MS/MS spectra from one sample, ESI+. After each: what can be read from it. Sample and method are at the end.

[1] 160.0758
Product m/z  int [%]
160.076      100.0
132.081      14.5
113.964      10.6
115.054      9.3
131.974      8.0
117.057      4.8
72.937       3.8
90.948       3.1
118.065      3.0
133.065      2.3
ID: The ion is C10H10NO+. Retention 164 s.
Assigned peaks: m/z 115.054 C9H7+ loss of CH3NO | m/z 117.057 C8H7N+• | m/z 118.065 C8H8N+ loss of C2H2O | m/z 132.081 C9H10N+ loss of CO | m/z 133.065 C9H9O+ loss of HCN | m/z 160.076 precursor

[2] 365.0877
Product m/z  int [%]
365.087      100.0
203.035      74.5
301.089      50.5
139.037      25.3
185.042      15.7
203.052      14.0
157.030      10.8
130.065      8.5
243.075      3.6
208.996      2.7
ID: Ion C12H22NaO9S+, likely [M+Na]+ of C12H22O9S; structure open. Retention 166 s.
Structure candidates for C12H22O9S [M+Na]+, most likely first: C[S+]([O-])CCCC(OC1OC(CO)C(O)C(O)C1O)C(=O)O (in silico): 0.11 | none of these: 0.89
Assigned peaks: m/z 139.037 C5H8NaO3+ | m/z 157.030 C5H10NaO2S+ | m/z 203.035 C6H12NaO4S+ | m/z 203.052 C6H12NaO6+ | m/z 301.089 C11H18NaO8+ loss of CH4OS | m/z 365.087 precursor

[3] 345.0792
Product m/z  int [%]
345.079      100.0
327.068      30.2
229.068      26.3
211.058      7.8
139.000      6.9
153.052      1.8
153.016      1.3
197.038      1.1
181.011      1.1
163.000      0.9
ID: Ion C12H18NaO10+, likely [M+Na]+ of C12H18O10; structure open. Retention 167 s.
Structure candidates for C12H18O10 [M+Na]+, most likely first: Lepidimoic acid, CC1OC(O)C(OC2OC(C(=O)O)=CC(O)C2O)C(O)C1O: 0.37 | CC(O)C(O)C(O)C(C=O)OC1OC(C(=O)O)=CC(O)C1O: 0.14 | CC(O)C1OC(O)C(OC2OC(C(=O)O)=CC(O)C2O)C1O: 0.04 | none of these: 0.45
Assigned peaks: m/z 139.000 C4H4NaO4+ | m/z 153.016 C5H6NaO4+ | m/z 153.052 C6H10NaO3+ | m/z 211.058 C8H12NaO5+ | m/z 229.068 C8H14NaO6+ | m/z 327.068 C12H16NaO9+ loss of H2O | m/z 345.079 precursor

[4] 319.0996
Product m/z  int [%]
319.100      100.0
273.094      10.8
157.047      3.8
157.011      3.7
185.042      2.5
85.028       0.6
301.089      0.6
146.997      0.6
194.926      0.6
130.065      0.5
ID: Ion C11H20NaO9+, likely [M+Na]+ of C11H20O9; structure open. Retention 163 s.
Structure candidates for C11H20O9 [M+Na]+, most likely first: O=C(O)C(O)CCCOC1OC(CO)C(O)C(O)C1O: 0.14 | none of these: 0.86
Assigned peaks: m/z 85.028 C4H5O2+ | m/z 157.011 C4H6NaO5+ | m/z 157.047 C5H10NaO4+ | m/z 185.042 C6H10NaO5+ | m/z 273.094 C10H18NaO7+ loss of CH2O2 | m/z 301.089 C11H18NaO8+ loss of H2O | m/z 319.100 precursor

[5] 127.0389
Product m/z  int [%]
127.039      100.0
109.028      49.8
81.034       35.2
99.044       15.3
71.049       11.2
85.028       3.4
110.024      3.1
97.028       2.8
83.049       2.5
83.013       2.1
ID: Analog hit: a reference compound | Cc1cc(O)c(C)o1 | [M+H]+ | delta +13.9793 | +O -H2. Likely C6H6O3, observed as [M+H]+. The formula is firmer than the structure. Retention 166 s.
Assigned peaks: m/z 71.049 C4H7O+ loss of C2O2 | m/z 81.034 C5H5O+ loss of CH2O2 | m/z 83.013 C4H3O2+ loss of C2H4O | m/z 85.028 C4H5O2+ loss of C2H2O | m/z 99.044 C5H7O2+ loss of CO | m/z 109.028 C6H5O2+ loss of H2O | m/z 127.039 precursor

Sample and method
Organism: Solanum lycopersicum
Instrument: Q Exactive
Preparation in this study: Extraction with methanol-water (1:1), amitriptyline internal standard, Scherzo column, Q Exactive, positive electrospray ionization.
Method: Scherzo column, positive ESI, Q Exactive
Extract: methanol-water (1:1)
Time: 3 days post planting
Material: Seedling
Dataset: Tomato Endophyte Positive Mode
